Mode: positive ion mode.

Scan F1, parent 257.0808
{"mzs": [53.0704,102.0275,211.0759,229.0874,239.0710,242.0572,257.0810], "intensities": [4,6,13,8,43,11,100], "annotation": ["","","C14H11O2+ loss of CH2O2","","C15H11O3+ loss of H2O","C14H10O4+•","C15H13O4+ (precursor)"]}
Call: Composition C15H13O4+; not identified further. Retention time: 673 s.

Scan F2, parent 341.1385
{"mzs": [57.0340,85.0285,131.0489,135.0439,148.0516,161.0596,163.0754,175.0391,204.0780,219.1019,269.0808,283.0955,285.1120,341.1379], "intensities": [100,7,4,7,5,4,14,8,4,5,15,4,15,30], "annotation": ["C3H5O+","C4H5O2+","C9H7O+","C8H7O2+","","C10H9O2+","C10H11O2+","C10H7O3+","","C13H15O3+","C16H13O4+ loss of C4H8O","","C17H17O4+ loss of C3H4O","C20H21O5+ (precursor)"]}
Call: Composition C20H21O5+; not identified further. Likely class: 2-arylbenzofuran flavonoids. Retention time: 673 s.

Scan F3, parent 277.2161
{"mzs": [67.0546,71.0860,79.0545,81.0700,93.0701,95.0857,99.0805,107.0856,121.1013,147.1166,149.0965,163.1119,259.2058,277.2165], "intensities": [20,35,19,25,28,22,28,20,22,22,25,38,34,100], "annotation": ["C5H7+","C5H11+","C6H7+","C6H9+","C7H9+","C7H11+","C6H11O+","C8H11+","C9H13+","C11H15+","C10H13O+","C11H15O+","C18H27O+ loss of H2O","C18H29O2+ (precursor)"]}
Call: Composition C18H29O2+; not identified further. Retention time: 677 s.

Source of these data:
Mass spectrometer: Q Exactive
Preparation in this study: Natural product library plates analysed by LC-MS/MS, Q Exactive, positive ionisation mode.
Method: Q Exactive, positive mode
Material: natural product library plate
Data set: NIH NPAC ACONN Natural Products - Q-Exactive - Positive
Tags: Natural Products
